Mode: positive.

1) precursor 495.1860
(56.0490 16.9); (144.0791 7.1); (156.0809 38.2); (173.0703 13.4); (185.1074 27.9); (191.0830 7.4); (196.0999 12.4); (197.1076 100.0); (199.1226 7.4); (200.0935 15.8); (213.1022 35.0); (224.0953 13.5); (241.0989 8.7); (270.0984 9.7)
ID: Ion C25H27N4O7+, likely [M+H]+ of C25H26N4O7; structure open. Elutes at 4.9 min.
Annotated peaks: 270.0984 C12H16NO6+; 224.0953 C14H12N2O+•; 213.1022 C13H13N2O+; 200.0935 C12H12N2O+•; 199.1226 C13H15N2+; 197.1076 C13H13N2+; 196.0999 C13H12N2+•; 185.1074 C12H13N2+; 173.0703 C10H9N2O+; 156.0809 C11H10N+; 56.0490 C3H6N+
Possible structures for C25H26N4O7 [M+H]+ (probability): CC(O)c1nc2ccccc2c(=O)n1C(CC1(O)c2ccccc2N2C(=O)C(C)(C)N(O)C21)C(=O)O (in silico): 0.17; something else: 0.83

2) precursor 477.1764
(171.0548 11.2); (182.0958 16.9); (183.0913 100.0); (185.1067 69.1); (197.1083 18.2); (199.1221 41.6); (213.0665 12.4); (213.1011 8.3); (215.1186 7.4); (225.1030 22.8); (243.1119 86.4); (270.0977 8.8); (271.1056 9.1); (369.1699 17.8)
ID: Ion C25H25N4O6+, likely [M+H]+ of C25H24N4O6; structure open. Elutes at 5.2 min.
Annotated peaks: 271.1056 C15H15N2O3+; 270.0977 C12H16NO6+; 243.1119 C14H15N2O2+; 225.1030 C14H13N2O+; 215.1186 C13H15N2O+; 213.1011 C13H13N2O+; 213.0665 C12H9N2O2+; 199.1221 C13H15N2+; 197.1083 C13H13N2+; 185.1067 C12H13N2+; 183.0913 C12H11N2+; 182.0958 C13H12N+; 171.0548 C10H7N2O+
Possible structures for C25H24N4O6 [M+H]+ (probability): CC(=O)c1nc2ccccc2c(=O)n1C(CC1(O)c2ccccc2N2C(=O)C(C)(C)NC21)C(=O)O: 0.17; something else: 0.83

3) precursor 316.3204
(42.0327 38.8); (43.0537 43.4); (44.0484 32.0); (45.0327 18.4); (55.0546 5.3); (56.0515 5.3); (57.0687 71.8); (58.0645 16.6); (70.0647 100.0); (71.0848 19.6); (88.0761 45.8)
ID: Ion C19H42NO2+, likely [M+H]+ of C19H41NO2; structure open. Elutes at 7.1 min.
Annotated peaks: 88.0761 C4H10NO+; 71.0848 C5H11+; 70.0647 C4H8N+; 58.0645 C3H8N+; 57.0687 C4H9+; 55.0546 C4H7+; 45.0327 C2H5O+; 44.0484 C2H6N+; 43.0537 C3H7+; 42.0327 C2H4N+
Possible structures for C19H41NO2 [M+H]+ (probability): 2-[2-hydroxyethyl(pentadecyl)amino]ethanol, CCCCCCCCCCCCCCCN(CCO)CCO: 0.44; 2-[2-hydroxyethyl(13-methyltetradecyl)amino]ethanol, CC(C)CCCCCCCCCCCCN(CCO)CCO: 0.04; something else: 0.52

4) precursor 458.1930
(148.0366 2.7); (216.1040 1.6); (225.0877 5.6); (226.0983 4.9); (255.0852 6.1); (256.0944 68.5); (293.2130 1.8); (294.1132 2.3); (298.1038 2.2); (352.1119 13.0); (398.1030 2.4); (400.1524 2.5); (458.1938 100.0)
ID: Composition C26H29NNaO5+; not identified further. Another ion of the same compound would help confirm this. Elutes at 5.9 min.
Annotated peaks: 458.1938 C26H29NNaO5+ precursor; 256.0944 C13H15NNaO3+; 225.0877 C13H14NaO2+

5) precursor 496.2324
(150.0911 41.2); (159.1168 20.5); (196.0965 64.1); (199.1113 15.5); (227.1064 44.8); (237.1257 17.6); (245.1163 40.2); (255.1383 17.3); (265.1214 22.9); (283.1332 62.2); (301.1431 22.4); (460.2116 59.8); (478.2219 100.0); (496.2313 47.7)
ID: Composition C28H34NO7+; not identified further. Elutes at 5.3 min.
Annotated peaks: 496.2313 C28H34NO7+ precursor; 478.2219 C28H32NO6+ (loss of H2O); 460.2116 C28H30NO5+ (loss of 2 H2O); 301.1431 C18H21O4+; 283.1332 C18H19O3+; 265.1214 C18H17O2+; 255.1383 C17H19O2+; 245.1163 C15H17O3+; 237.1257 C17H17O+; 227.1064 C15H15O2+; 199.1113 C14H15O+; 196.0965 C10H14NO3+; 159.1168 C12H15+; 150.0911 C9H12NO+

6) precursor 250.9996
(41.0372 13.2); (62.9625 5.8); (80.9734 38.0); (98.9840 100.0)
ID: Ion C6H14Cl2O4P+, likely [M+H]+ of C6H13Cl2O4P; structure open. Elutes at 6.4 min.
Possible structures for C6H13Cl2O4P [M+H]+ (probability): Bis-(1-chloro-2-propyl) phosphate, CC(CCl)OP(=O)(O)OC(C)CCl: 0.13; bis(2-chloroethyl) ethyl phosphate, CCOP(=O)(OCCCl)OCCCl: 0.06; something else: 0.81

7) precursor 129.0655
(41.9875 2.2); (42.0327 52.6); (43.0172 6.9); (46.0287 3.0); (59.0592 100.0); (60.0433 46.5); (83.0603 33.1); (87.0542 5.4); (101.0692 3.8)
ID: Composition C5H9N2O2+; not identified further. Elutes at 12.4 min.
Annotated peaks: 87.0542 C3H7N2O+ (loss of C2H2O); 83.0603 C4H7N2+ (loss of CH2O2); 60.0433 C2H6NO+ (loss of C3H3NO); 59.0592 C2H7N2+ (loss of C3H2O2); 43.0172 C2H3O+ (loss of C3H6N2O); 42.0327 C2H4N+ (loss of C3H5NO2)

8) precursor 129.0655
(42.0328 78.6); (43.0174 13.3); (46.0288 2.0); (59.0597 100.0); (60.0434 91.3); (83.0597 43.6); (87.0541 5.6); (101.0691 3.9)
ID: Composition C5H9N2O2+; not identified further. Elutes at 11.7 min.
Annotated peaks: 87.0541 C3H7N2O+ (loss of C2H2O); 83.0597 C4H7N2+ (loss of CH2O2); 60.0434 C2H6NO+ (loss of C3H3NO); 59.0597 C2H7N2+ (loss of C3H2O2); 43.0174 C2H3O+ (loss of C3H6N2O); 42.0328 C2H4N+ (loss of C3H5NO2)

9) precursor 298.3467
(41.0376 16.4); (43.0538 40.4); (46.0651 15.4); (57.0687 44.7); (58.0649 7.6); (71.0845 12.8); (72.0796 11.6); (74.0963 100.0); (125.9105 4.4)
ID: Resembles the [M]+ spectrum of cetrimonium (CCCCCCCCCCCCCCCC[N+](C)(C)C, m/z 284.3312); the precursor differs by +CH2. Ion formula C20H44N+. Likely change: one more CH2 (methylated form or homolog). The link is tentative. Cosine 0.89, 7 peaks. Elutes at 8.3 min.
Annotated peaks: 74.0963 C4H12N+; 72.0796 C4H10N+; 71.0845 C5H11+; 58.0649 C3H8N+; 57.0687 C4H9+; 43.0538 C3H7+; 41.0376 C3H5+

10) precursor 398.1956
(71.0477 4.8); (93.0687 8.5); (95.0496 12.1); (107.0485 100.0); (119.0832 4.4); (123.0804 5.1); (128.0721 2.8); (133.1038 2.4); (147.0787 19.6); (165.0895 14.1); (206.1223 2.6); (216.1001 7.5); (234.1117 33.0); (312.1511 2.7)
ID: Composition C23H28NO5+; not identified further. May be an in-source fragment. Elutes at 5.0 min.
Annotated peaks: 234.1117 C13H16NO3+; 216.1001 C13H14NO2+; 123.0804 C8H11O+; 107.0485 C7H7O+; 95.0496 C6H7O+; 93.0687 C7H9+

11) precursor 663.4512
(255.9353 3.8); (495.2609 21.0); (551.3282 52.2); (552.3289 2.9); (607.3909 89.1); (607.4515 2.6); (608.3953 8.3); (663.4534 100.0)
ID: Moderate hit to Tris(2,4-di-tert-butylphenyl)phosphate, CC(C)(C)c1ccc(OP(=O)(Oc2ccc(C(C)(C)C)cc2C(C)(C)C)Oc2ccc(C(C)(C)C)cc2C(C)(C)C)c(C(C)(C)C)c1; C42H63O4P as [M+H]+. The formula is firmer than the structure. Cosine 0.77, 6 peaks. Elutes at 11.1 min.
Annotated peaks: 663.4534 C42H64O4P+ precursor; 607.3909 C38H56O4P+ (loss of C4H8); 551.3282 C34H48O4P+

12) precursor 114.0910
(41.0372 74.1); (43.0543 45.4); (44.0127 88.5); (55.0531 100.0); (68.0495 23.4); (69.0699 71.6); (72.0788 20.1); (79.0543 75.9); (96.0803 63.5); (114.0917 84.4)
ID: Best structure, with high confidence: Caprolactam, OC1=NCCCCC1 (C6H11NO, [M+H]+). Elutes at 8.6 min.
Annotated peaks: 114.0917 C6H12NO+ precursor; 96.0803 C6H10N+ (loss of H2O); 79.0543 C6H7+ (loss of H2O + NH3); 69.0699 C5H9+ (loss of CH3NO); 68.0495 C4H6N+ (loss of C2H6O); 55.0531 C4H7+ (loss of C2H5NO); 44.0127 CH2NO+ (loss of C5H10); 43.0543 C3H7+ (loss of C3H5NO)
Possible structures for C6H11NO [M+H]+ (probability): Caprolactam, OC1=NCCCCC1: 0.93; Cyclohexanone oxime, ON=C1CCCCC1: 0.03; something else: 0.04

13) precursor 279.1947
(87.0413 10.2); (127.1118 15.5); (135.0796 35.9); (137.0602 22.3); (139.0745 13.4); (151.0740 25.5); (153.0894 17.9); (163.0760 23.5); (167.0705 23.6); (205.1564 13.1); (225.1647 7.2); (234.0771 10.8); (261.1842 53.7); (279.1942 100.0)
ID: Composition C17H27O3+; not identified further. Elutes at 5.6 min.
Annotated peaks: 279.1942 C17H27O3+ precursor; 261.1842 C17H25O2+ (loss of H2O); 225.1647 C17H21+ (loss of 3 H2O); 167.0705 C9H11O3+; 163.0760 C10H11O2+; 151.0740 C9H11O2+; 139.0745 C8H11O2+; 137.0602 C8H9O2+; 135.0796 C9H11O+; 127.1118 C8H15O+

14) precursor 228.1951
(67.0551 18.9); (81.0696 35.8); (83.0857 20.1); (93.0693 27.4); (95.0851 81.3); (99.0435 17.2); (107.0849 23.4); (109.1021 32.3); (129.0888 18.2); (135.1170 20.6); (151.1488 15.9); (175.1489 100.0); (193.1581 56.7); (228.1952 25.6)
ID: Composition C13H26NO2+; not identified further. Elutes at 5.4 min.
Annotated peaks: 228.1952 C13H26NO2+ precursor; 193.1581 C13H21O+ (loss of H2O + NH3); 175.1489 C13H19+ (loss of 2 H2O + NH3); 151.1488 C11H19+ (loss of C2H7NO2); 135.1170 C10H15+ (loss of C3H11NO2); 109.1021 C8H13+; 107.0849 C8H11+; 99.0435 C5H7O2+; 95.0851 C7H11+; 93.0693 C7H9+; 83.0857 C6H11+; 81.0696 C6H9+; 67.0551 C5H7+

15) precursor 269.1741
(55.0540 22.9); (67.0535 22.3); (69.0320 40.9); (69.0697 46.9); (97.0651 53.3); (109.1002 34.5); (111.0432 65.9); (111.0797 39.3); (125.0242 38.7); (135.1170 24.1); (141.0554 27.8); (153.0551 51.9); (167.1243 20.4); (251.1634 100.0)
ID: Composition C15H25O4+; not identified further. Elutes at 5.7 min.
Annotated peaks: 251.1634 C15H23O3+ (loss of H2O); 153.0551 C8H9O3+; 141.0554 C7H9O3+; 135.1170 C10H15+; 125.0242 C6H5O3+; 111.0797 C7H11O+; 111.0432 C6H7O2+; 109.1002 C8H13+; 97.0651 C6H9O+; 69.0697 C5H9+; 67.0535 C5H7+; 55.0540 C4H7+

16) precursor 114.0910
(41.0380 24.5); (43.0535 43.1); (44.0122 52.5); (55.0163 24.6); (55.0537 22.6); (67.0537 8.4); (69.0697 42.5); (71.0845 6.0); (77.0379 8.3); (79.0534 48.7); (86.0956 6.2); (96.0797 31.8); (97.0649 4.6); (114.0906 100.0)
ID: [M+H]+, C6H11NO, O=C1CCCCCN1, Caprolactam [level 2] Could also be Cyclohexanone oxime (ON=C1CCCCC1). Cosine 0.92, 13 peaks. Elutes at 12.4 min.
Annotated peaks: 114.0906 C6H12NO+ precursor; 97.0649 C6H9O+ (loss of NH3); 96.0797 C6H10N+ (loss of H2O); 86.0956 C5H12N+ (loss of CO); 79.0534 C6H7+ (loss of H2O + NH3); 69.0697 C5H9+ (loss of CH3NO); 67.0537 C5H7+ (loss of CH5NO); 55.0537 C4H7+ (loss of C2H5NO); 44.0122 CH2NO+ (loss of C5H10); 43.0535 C3H7+ (loss of C3H5NO); 41.0380 C3H5+ (loss of C3H7NO)

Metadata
Source: Penicillium atrosanguineum
Instrument: 6545 Q-TOF LC/MS
Preparation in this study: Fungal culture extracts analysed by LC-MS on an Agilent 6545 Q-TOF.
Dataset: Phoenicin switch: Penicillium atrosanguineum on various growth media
